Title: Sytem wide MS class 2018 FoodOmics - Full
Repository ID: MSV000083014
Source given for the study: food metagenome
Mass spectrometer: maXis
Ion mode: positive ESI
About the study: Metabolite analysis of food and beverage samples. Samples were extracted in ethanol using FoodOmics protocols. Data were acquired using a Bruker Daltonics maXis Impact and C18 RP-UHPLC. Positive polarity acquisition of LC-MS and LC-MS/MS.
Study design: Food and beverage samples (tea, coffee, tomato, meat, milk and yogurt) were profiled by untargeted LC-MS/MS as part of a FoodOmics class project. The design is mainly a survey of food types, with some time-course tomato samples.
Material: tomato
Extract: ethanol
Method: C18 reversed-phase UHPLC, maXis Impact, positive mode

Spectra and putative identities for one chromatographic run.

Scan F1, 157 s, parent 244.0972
pk 79.0548 2444 [C6H7+ loss of C8H7NO3]
pk 86.0966 447
pk 93.0701 606 [C7H9+ loss of C7H5NO3]
pk 96.0447 4201 [C5H6NO+ loss of C9H8O2]
pk 103.0545 9999 [C8H7+ loss of C6H7NO3]
pk 104.0589 676
pk 105.0709 485
pk 107.0491 4763 [C7H7O+ loss of C7H7NO2]
pk 131.0492 2805 [C9H7O+ loss of C5H7NO2]
pk 244.0980 1478 [C14H14NO3+ (precursor)]
Annotation?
The ion is C14H14NO3+.
Ranked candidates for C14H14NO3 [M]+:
2-(3-hydroxypyridin-1-ium-1-yl)-3-phenylpropanoate, O=C(O)C(Cc1ccccc1)[n+]1cccc(O)c1 30%
other 70%

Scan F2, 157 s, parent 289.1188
pk 130.0679 439
pk 144.0798 512 [C10H10N+ loss of C5H7NO4]
pk 146.0595 570 [C9H8NO+ loss of C6H9NO3]
pk 155.0725 436
pk 156.0803 937 [C11H10N+ loss of C4H7NO4]
pk 167.0727 480
pk 168.0804 1695 [C12H10N+ loss of C3H7NO4]
pk 170.0964 9999 [C12H12N+ loss of C3H5NO4]
pk 171.0998 1005
pk 180.0811 2344 [C13H10N+ loss of C2H7NO4]
pk 182.0960 893 [C13H12N+ loss of C2H5NO4]
pk 184.0768 510
pk 198.0907 746 [C13H12NO+ loss of C2H5NO3]
pk 208.0787 501
pk 210.0918 925 [C14H12NO+ loss of CH5NO3]
pk 212.0708 506 [C13H10NO2+ loss of C2H7NO2]
pk 216.1022 3205 [C13H14NO2+ loss of C2H3NO2]
pk 217.1037 406
pk 226.0861 764 [C14H12NO2+ loss of CH5NO2]
pk 272.0940 542
Best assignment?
Ion C15H17N2O4+, likely [M+H]+ of C15H16N2O4; structure open.
Ranked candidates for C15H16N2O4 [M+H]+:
O=C(O)CCC1NC(C(=O)O)Cc2c1[nH]c1ccccc21 49%
O=C(O)CCC1(C(=O)O)NCCc2c1[nH]c1ccccc21 9%
other 42%

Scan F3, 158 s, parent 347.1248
pk 156.0793 1116
pk 170.0623 1110
pk 183.0917 1139 [C12H11N2+ loss of C5H8O6]
pk 193.0764 2607 [C13H9N2+ loss of C4H10O6]
pk 194.0841 1092 [C13H10N2+•]
pk 195.0918 4004 [C13H11N2+ loss of C4H8O6]
pk 196.0763 1057 [C13H10NO+ loss of C4H9NO5]
pk 206.0871 1937
pk 208.0735 1867 [C11H12O4+•]
pk 210.0820 1966
pk 211.0862 9999 [C13H11N2O+ loss of C4H8O5]
pk 212.0911 1803
pk 213.0647 1615 [C12H9N2O2+ loss of C5H10O4]
pk 219.0942 1749
pk 221.0708 2859 [C14H9N2O+ loss of C3H10O5]
pk 222.0773 2878
pk 223.0854 1280
pk 235.0849 3300 [C12H13NO4+•]
pk 237.1032 1391 [C15H13N2O+ loss of C2H6O5]
pk 239.0806 4533 [C14H11N2O2+ loss of C3H8O4]
pk 240.0851 1180
pk 247.0895 2208
pk 251.0793 1080 [C12H13NO5+•]
pk 254.0786 1691 [C12H14O6+•]
pk 265.0963 1468 [C16H13N2O2+ loss of CH6O4]
pk 275.0812 1632 [C17H11N2O2+ loss of H8O4]
pk 283.1075 4338 [C16H15N2O3+ loss of CH2O2 + H2O]
pk 293.0936 5244
pk 294.0943 1468
pk 301.1186 8407 [C16H17N2O4+ loss of CH2O2]
pk 302.1233 1127
pk 311.1021 6528 [C17H15N2O4+ loss of 2 H2O]
pk 312.1087 1532
pk 329.1143 4509 [C17H17N2O5+ loss of H2O]
pk 331.1309 2700
pk 347.1241 2202 [C17H19N2O6+ (precursor)]
Annotation?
Ion C17H19N2O6+, likely [M+H]+ of C17H18N2O6; structure open.
Ranked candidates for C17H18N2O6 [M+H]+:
O=C(O)c1cc2c([nH]c3ccccc32)c(C(O)CC(O)C(O)CO)n1 (in silico) 14%
other 86%

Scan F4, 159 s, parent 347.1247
pk 193.0762 4189 [C13H9N2+ loss of C4H10O6]
pk 194.0824 917
pk 195.0556 978 [C12H7N2O+ loss of C5H12O5]
pk 195.0914 3022 [C13H11N2+ loss of C4H8O6]
pk 197.0735 655
pk 206.0842 1983 [C14H10N2+•]
pk 207.0898 793
pk 209.0708 624 [C13H9N2O+ loss of C4H10O5]
pk 210.0804 1689
pk 211.0865 9999 [C13H11N2O+ loss of C4H8O5]
pk 212.0882 1064
pk 213.0659 803 [C12H9N2O2+ loss of C5H10O4]
pk 219.0909 978 [C15H11N2+ loss of C2H8O6]
pk 221.0710 3296 [C14H9N2O+ loss of C3H10O5]
pk 222.0780 2057 [C14H10N2O+•]
pk 223.0858 1883 [C14H11N2O+ loss of C3H8O5]
pk 224.0936 809
pk 235.0870 2416 [C15H11N2O+ loss of C2H8O5]
pk 237.1006 1095 [C12H15NO4+•]
pk 239.0810 3359 [C14H11N2O2+ loss of C3H8O4]
pk 240.0855 766
pk 247.0866 2632 [C16H11N2O+ loss of CH8O5]
pk 265.0970 2907 [C16H13N2O2+ loss of CH6O4]
pk 275.0817 1053 [C17H11N2O2+ loss of H8O4]
pk 283.1081 5361 [C16H15N2O3+ loss of CH2O2 + H2O]
pk 284.1117 774
pk 293.0919 4492 [C17H13N2O3+ loss of 3 H2O]
pk 294.0938 614
pk 301.1182 6430 [C16H17N2O4+ loss of CH2O2]
pk 302.1223 862
pk 311.1027 7665 [C17H15N2O4+ loss of 2 H2O]
pk 312.1062 926
pk 329.1129 5707 [C17H17N2O5+ loss of H2O]
pk 330.1170 821
pk 331.1238 626
pk 347.1224 1961 [C17H19N2O6+ (precursor)]
What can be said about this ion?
Ion C17H19N2O6+, likely [M+H]+ of C17H18N2O6; structure open.
Ranked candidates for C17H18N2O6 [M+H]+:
O=C(O)c1cc2c([nH]c3ccccc32)c(C(O)CC(O)C(O)CO)n1 (in silico) 14%
other 86%

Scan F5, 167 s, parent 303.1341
pk 144.0803 1170 [C10H10N+ loss of C6H9NO4]
pk 169.0761 632 [C11H9N2+ loss of C5H10O4]
pk 171.0919 787 [C11H11N2+ loss of C5H8O4]
pk 195.0923 2605 [C13H11N2+ loss of C3H8O4]
pk 196.0941 467
pk 211.0860 664 [C13H11N2O+ loss of C3H8O3]
pk 212.0708 1228 [C13H10NO2+ loss of C3H9NO2]
pk 213.1016 3376 [C13H13N2O+ loss of C3H6O3]
pk 214.1078 527
pk 225.1010 406
pk 237.1032 813 [C15H13N2O+ loss of CH6O3]
pk 239.1165 502
pk 241.0970 5673 [C14H13N2O2+ loss of C2H6O2]
pk 242.1004 705
pk 255.1126 559 [C15H15N2O2+ loss of CH4O2]
pk 267.1135 589 [C16H15N2O2+ loss of 2 H2O]
pk 285.1231 9999 [C16H17N2O3+ loss of H2O]
pk 286.1272 1600
pk 303.1321 937 [C16H19N2O4+ (precursor)]
Best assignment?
Ion C16H19N2O4+, likely [M+H]+ of C16H18N2O4; structure open.

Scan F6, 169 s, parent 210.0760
pk 90.0336 1383 [C6H4N+ loss of C4H8O4]
pk 94.0291 1847 [C5H4NO+ loss of C5H8O3]
pk 112.0396 7089 [C5H6NO2+ loss of C5H6O2]
pk 120.0429 875
pk 122.0240 1518 [C6H4NO2+ loss of C4H8O2]
pk 122.0614 630
pk 133.0534 489
pk 138.0548 1164 [C7H8NO2+ loss of C3H4O2]
pk 140.0347 5102 [C6H6NO3+ loss of C4H6O]
pk 146.0237 1550
pk 146.0606 682 [C9H8NO+ loss of CH2O2 + H2O]
pk 150.0543 9999 [C8H8NO2+ loss of C2H4O2]
pk 164.0704 2639 [C9H10NO2+ loss of CH2O2]
pk 166.0869 560 [C9H12NO2+ loss of CO2]
Identity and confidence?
Ion C10H12NO4+, likely [M+H]+ of C10H11NO4; structure open.

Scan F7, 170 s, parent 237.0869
pk 117.0570 534
pk 118.0653 1950 [C8H8N+ loss of C3H5NO4]
pk 120.0820 983
pk 130.0647 1138 [C9H8N+ loss of C2H5NO4]
pk 133.0513 423
pk 146.0592 3459 [C9H8NO+ loss of C2H5NO3]
pk 147.0679 3095 [C9H9NO+•]
pk 148.0752 6728 [C9H10NO+ loss of C2H3NO3]
pk 149.0794 649
pk 192.0657 9999 [C10H10NO3+ loss of CH3NO]
pk 193.0694 895
Best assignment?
Ion C11H13N2O4+, likely [M+H]+ of C11H12N2O4; structure open.

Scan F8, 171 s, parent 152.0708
pk 79.0548 1105 [C6H7+ loss of C2H3NO2]
pk 94.0274 532
pk 96.0443 2386 [C5H6NO+ loss of C3H4O]
pk 104.0497 1135 [C7H6N+ loss of CH4O2]
pk 105.0333 807 [C7H5O+ loss of CH5NO]
pk 105.0575 959
pk 106.0652 4765 [C7H8N+ loss of CH2O2]
pk 107.0671 801
pk 108.0460 924
pk 109.0529 725
pk 112.0410 795
pk 116.0479 854
pk 117.0565 2450 [C8H7N+•]
pk 122.0589 737
pk 123.0677 649
pk 132.0437 444
pk 133.0520 9501 [C8H7NO+•]
pk 134.0591 9999 [C8H8NO+ loss of H2O]
pk 135.0642 1561
pk 152.0704 1082 [C8H10NO2+ (precursor)]
Which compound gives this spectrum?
Ion C8H10NO2+, likely [M+H]+ of C8H9NO2; structure open.
Ranked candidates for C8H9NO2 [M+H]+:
2-(3-hydroxyprop-1-enyl)pyridin-3-ol, OCC=Cc1ncccc1O 8%
1-(3-hydroxy-2-pyridinyl)propan-1-one, CCC(=O)c1ncccc1O 4%
6-(3-hydroxyprop-1-enyl)pyridin-3-ol, OCC=Cc1ccc(O)cn1 4%
other 84%

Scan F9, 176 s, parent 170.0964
pk 103.0550 745 [C8H7+ loss of C4H5N]
pk 115.0541 5126 [C9H7+ loss of C3H5N]
pk 116.0568 1014
pk 117.0577 754
pk 128.0622 5314 [C10H8+•]
pk 129.0678 687
pk 130.0647 4365 [C9H8N+ loss of C3H4]
pk 131.0669 480
pk 140.0512 505
pk 141.0647 592
pk 142.0656 1873 [C10H8N+ loss of C2H4]
pk 143.0814 1250
pk 152.0626 793
pk 153.0674 682
pk 154.0649 9999 [C11H8N+ loss of CH4]
pk 155.0721 6678 [C11H9N+•]
pk 156.0781 889
pk 167.0725 2538
pk 168.0793 5566
pk 170.0947 3593 [C12H12N+ (precursor)]
What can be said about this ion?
The ion is C12H12N+.

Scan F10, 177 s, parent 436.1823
pk 69.0345 633
pk 71.0131 477 [C3H3O2+]
pk 73.0291 4170 [C3H5O2+]
pk 85.0293 6030 [C4H5O2+]
pk 93.0341 732 [C6H5O+]
pk 97.0285 5971 [C5H5O2+]
pk 99.0456 601
pk 109.0280 1128 [C6H5O2+]
pk 111.0442 592 [C6H7O2+]
pk 115.0388 5869 [C5H7O3+]
pk 116.0417 439
pk 121.0657 410 [C8H9O+]
pk 125.0597 9999 [C7H9O2+]
pk 126.0603 773
pk 127.0390 4279 [C6H7O3+]
pk 133.0499 1854 [C5H9O4+]
pk 134.0817 682
pk 137.0588 1540 [C8H9O2+]
pk 144.0648 2036
pk 145.0493 6503 [C6H9O4+]
pk 146.0542 492
pk 149.0611 641
pk 150.0761 744 [C5H12NO4+]
pk 158.0964 729 [C11H12N+]
pk 162.0734 1350
pk 163.0709 817
pk 170.0945 940
pk 175.0794 533
pk 177.0568 489
pk 181.0890 454
pk 187.1231 475
pk 191.0702 952 [C11H11O3+]
pk 219.0180 937
pk 237.0293 410
pk 241.0716 568 [C11H13O6+ loss of C7H17NO5]
pk 273.0748 586 [C15H13O5+ loss of C3H17NO6]
What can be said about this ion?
The ion is C18H30NO11+.

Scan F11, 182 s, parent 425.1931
pk 116.0706 2258 [C5H10NO2+]
pk 120.0810 1250 [C8H10N+]
pk 127.0378 418
pk 132.0806 624 [C9H10N+]
pk 144.0787 516
pk 162.0916 871 [C10H12NO+]
pk 171.0809 634 [C12H11O+]
pk 179.1084 850
pk 198.0911 1391 [C13H12NO+]
pk 202.0844 779
pk 210.0958 503
pk 228.1022 782 [C14H14NO2+ loss of C6H15NO6]
pk 242.1011 545 [C11H16NO5+ loss of C9H13NO3]
pk 244.0958 611 [C14H14NO3+ loss of C6H15NO5]
pk 246.1149 1712 [C17H14N2+•]
pk 247.1174 955 [C11H19O6+ loss of C9H10N2O2]
pk 263.1401 1482 [C14H19N2O3+ loss of C6H10O5]
pk 264.1231 9999 [C14H18NO4+ loss of C6H11NO4]
pk 265.1047 2434
pk 266.1025 713 [C13H16NO5+ loss of C7H13NO3]
pk 266.1313 418
pk 341.1501 4912 [C19H21N2O4+ loss of CH8O4]
pk 342.1528 1327
pk 343.1677 505
pk 389.1710 5488 [C20H25N2O6+ loss of 2 H2O]
pk 390.1708 853
pk 407.1778 766
pk 425.1897 539 [C20H29N2O8+ (precursor)]
Identity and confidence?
Ion C20H29N2O8+, likely [M+H]+ of C20H28N2O8; structure open. Likely class: Carboxylic acids and derivatives.
Ranked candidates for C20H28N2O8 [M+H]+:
O=C(CNC(Cc1ccccc1)C(=O)N1CCCC1C(=O)O)C(O)C(O)C(O)CO (in silico) 13%
O=C(O)C1CCCN1C(=O)C(Cc1ccccc1)NCC1(O)OC(CO)C(O)C1O (in silico) 4%
other 83%

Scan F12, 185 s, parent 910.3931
pk 85.0297 2522
pk 109.0287 424 [C6H5O2+]
pk 127.0381 2134 [C6H7O3+]
pk 145.0490 9999 [C6H9O4+]
pk 146.0521 883
pk 147.0852 409
pk 163.0603 9525 [C6H11O5+]
pk 164.0671 752
pk 180.0892 404
pk 216.1012 550 [C13H14NO2+]
pk 249.1144 621
pk 285.1324 4338 [C14H21O6+]
pk 286.1345 605
pk 289.0936 540
pk 325.1129 3603 [C12H21O10+]
pk 371.2174 1014
pk 389.2280 484 [C30H29+]
pk 407.2437 822 [C23H35O6+]
pk 422.2074 439
pk 464.2134 5185 [C20H34NO11+]
pk 465.2185 2093
pk 467.1655 474 [C33H23O3+]
pk 469.1660 8153 [C29H25O6+]
pk 470.1744 706 [C32H24NO3+]
pk 493.2334 732
What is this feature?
Ion C40H64NO22+, likely [2M+NH4]+ of C20H30O11; structure open. Likely class: Organooxygen compounds. This ion alone may not settle the call.

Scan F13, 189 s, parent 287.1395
pk 91.0570 488
pk 103.0545 597 [C8H7+ loss of C8H12N2O3]
pk 156.0779 488
pk 170.0985 464
pk 181.0774 2414
pk 182.0829 9999 [C12H10N2+•]
pk 183.0893 2303 [C9H13NO3+•]
pk 193.0752 779 [C13H9N2+ loss of C3H10O3]
pk 195.0921 3427 [C13H11N2+ loss of C3H8O3]
pk 196.0990 1085 [C13H12N2+•]
pk 206.0856 1285
pk 207.0921 2088 [C14H11N2+ loss of C2H8O3]
pk 208.0976 2074 [C11H14NO3+ loss of C5H5N]
pk 209.1079 3073 [C14H13N2+ loss of C2H6O3]
pk 219.0902 1964
pk 221.1063 1171 [C15H13N2+ loss of CH6O3]
pk 223.1241 1774
pk 225.1052 531
pk 226.1048 435
pk 233.1058 1439
pk 234.1126 554 [C13H16NO3+ loss of C3H3N]
pk 239.1187 1926 [C15H15N2O+ loss of CH4O2]
pk 241.0968 459 [C14H13N2O2+ loss of C2H6O]
pk 251.1171 5541 [C16H15N2O+ loss of 2 H2O]
pk 252.1208 932
pk 269.1288 9726 [C16H17N2O2+ loss of H2O]
pk 270.1335 817
pk 285.1244 1195
pk 287.1394 7861 [C16H19N2O3+ (precursor)]
What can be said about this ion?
Ion C16H19N2O3+, likely [M+H]+ of C16H18N2O3; structure open.
Ranked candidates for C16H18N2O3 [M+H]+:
5-(9H-pyrido[3,4-b]indol-1-yl)pentane-1,2,5-triol, OCC(O)CCC(O)c1nccc2c1[nH]c1ccccc12 (in silico) 7%
CC(C(O)CO)C(O)c1nccc2c1[nH]c1ccccc12 (in silico) 5%
OCC(O)C(O)CCc1nccc2c1[nH]c1ccccc12 (in silico) 3%
other 85%

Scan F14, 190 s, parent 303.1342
pk 144.0810 499 [C10H10N+ loss of C6H9NO4]
pk 167.0609 823 [C11H7N2+ loss of C5H12O4]
pk 169.0760 1117 [C11H9N2+ loss of C5H10O4]
pk 171.0916 643 [C11H11N2+ loss of C5H8O4]
pk 185.0709 2001 [C11H9N2O+ loss of C5H10O3]
pk 211.0871 2885 [C13H11N2O+ loss of C3H8O3]
pk 212.0899 622
pk 213.1019 3342 [C13H13N2O+ loss of C3H6O3]
pk 222.0810 462
pk 224.0931 812
pk 235.0867 680 [C15H11N2O+ loss of CH8O3]
pk 237.1038 1455
pk 239.0816 1290 [C14H11N2O2+ loss of C2H8O2]
pk 241.0969 3271 [C14H13N2O2+ loss of C2H6O2]
pk 242.0995 557
pk 247.0867 674
pk 255.1128 665 [C15H15N2O2+ loss of CH4O2]
pk 265.0968 751
pk 267.1120 586 [C16H15N2O2+ loss of 2 H2O]
pk 283.1072 3122
pk 284.1108 694
pk 285.1238 9999 [C16H17N2O3+ loss of H2O]
pk 286.1275 1446
pk 303.1351 668 [C16H19N2O4+ (precursor)]
Which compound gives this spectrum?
Ion C16H19N2O4+, likely [M+H]+ of C16H18N2O4; structure open.

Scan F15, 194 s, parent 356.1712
pk 91.0544 1604 [C7H7+]
pk 97.0285 2182 [C5H5O2+]
pk 105.0685 1733
pk 107.0489 1095 [C7H7O+]
pk 112.0757 1416
pk 120.0809 7026 [C8H10N+]
pk 129.0695 1463
pk 132.0805 2386 [C9H10N+]
pk 134.0982 1059
pk 135.0809 2370 [C9H11O+]
pk 144.0798 2165 [C10H10N+]
pk 146.0966 6044 [C10H12N+]
pk 156.0813 8114 [C11H10N+]
pk 158.0954 1027 [C11H12N+ loss of C6H14O7]
pk 162.0917 1593 [C10H12NO+ loss of C7H14O6]
pk 174.0910 3264 [C11H12NO+ loss of C6H14O6]
pk 182.1173 1481
pk 186.0943 1435
pk 194.1183 1155 [C11H16NO2+ loss of C6H10O5]
pk 198.0908 2358
pk 202.0858 1612
pk 216.1042 1095
pk 220.1331 7299 [C13H18NO2+ loss of C4H8O5]
pk 221.1372 1079
pk 228.1027 1756 [C14H14NO2+ loss of C3H12O5]
pk 229.0989 2727
pk 246.1126 7655 [C14H16NO3+ loss of C3H10O4]
pk 247.1140 1440
pk 264.1228 7021 [C14H18NO4+ loss of C3H8O3]
pk 265.1266 1496
pk 272.1279 9379 [C16H18NO3+ loss of CH8O4]
pk 273.1331 1725
pk 285.1221 1155
pk 320.1496 9999 [C17H22NO5+ loss of 2 H2O]
pk 321.1518 1649
pk 338.1593 3117 [C17H24NO6+ loss of H2O]
Which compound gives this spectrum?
Level 3: related to the [M+H]+ ion of a known compound, O=CC(NC(Cc1ccccc1)C(=O)O)C(O)C(O)C(O)CO, with +C2H4 (+28.0313 Da). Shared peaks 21, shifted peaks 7. Formula C17H25NO7, [M+H]+. The scaffold is a hypothesis.

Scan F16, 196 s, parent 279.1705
pk 86.0969 7123 [C5H12N+ loss of C10H11NO3]
pk 87.0983 529
pk 103.0570 439
pk 109.0657 431
pk 120.0807 9999 [C8H10N+ loss of C7H13NO3]
pk 121.0872 614
pk 146.0591 427
pk 166.0881 1383
pk 211.0858 415
Which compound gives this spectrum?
Putatively H-Leu-Phe-OH (C15H22N2O3, [M+H]+): c1ccccc1CC(NC(=O)C(N)CC(C)C)C(=O)O No standard was run, so an isomer is possible. Compound class: Organic acids and derivatives / Carboxylic acids and derivatives.

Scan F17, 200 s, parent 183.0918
pk 115.0544 2644 [C9H7+ loss of C3H4N2]
pk 116.0560 294
pk 140.0480 224
pk 141.0567 131
pk 142.0648 842 [C10H8N+ loss of C2H3N]
pk 156.0809 106 [C11H10N+ loss of HCN]
pk 167.0610 201 [C11H7N2+ loss of CH4]
pk 168.0690 969 [C11H8N2+•]
pk 169.0706 141
pk 181.0749 114
pk 183.0919 9999 [C12H11N2+ (precursor)]
Best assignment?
The ion is C12H11N2+. Likely class: Harmala alkaloids.

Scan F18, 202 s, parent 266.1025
pk 80.0495 891 [C5H6N+ loss of C8H10O5]
pk 91.0539 687 [C7H7+ loss of C6H9NO5]
pk 103.0530 506
pk 104.0501 579 [C7H6N+ loss of C6H10O5]
pk 106.0645 867 [C7H8N+ loss of C6H8O5]
pk 108.0445 6279 [C6H6NO+ loss of C7H10O4]
pk 109.0499 1105
pk 117.0587 813
pk 118.0650 4475 [C8H8N+ loss of C5H8O5]
pk 120.0809 3398 [C8H10N+ loss of C5H6O5]
pk 130.0643 1334 [C9H8N+ loss of C4H8O5]
pk 131.0728 414
pk 132.0440 2673 [C8H6NO+ loss of C5H10O4]
pk 133.0508 857
pk 134.0590 1251 [C8H8NO+ loss of C5H8O4]
pk 135.0786 419
pk 136.0608 438 [C4H10NO4+ loss of C9H6O]
pk 136.0766 906 [C8H10NO+ loss of C5H6O4]
pk 146.0597 9999 [C9H8NO+ loss of C4H8O4]
pk 146.0948 565
pk 147.0677 4289 [C9H9NO+•]
pk 148.0751 5903 [C9H10NO+ loss of C4H6O4]
pk 162.0544 1509 [C9H8NO2+ loss of C4H8O3]
pk 164.0712 1437 [C9H10NO2+ loss of C4H6O3]
pk 174.0558 1295 [C10H8NO2+ loss of C3H8O3]
pk 180.0675 701
pk 182.0815 570 [C9H12NO3+ loss of C4H4O2]
pk 183.0557 482
pk 192.0651 6928 [C10H10NO3+ loss of C3H6O2]
pk 193.0716 935
pk 207.0905 477
pk 208.0973 784 [C11H14NO3+ loss of C2H2O2]
pk 211.0861 998
pk 221.1064 964
pk 223.0877 1412
pk 249.1035 682
Best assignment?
Ion C13H16NO5+, likely [M+H]+ of C13H15NO5; structure open.
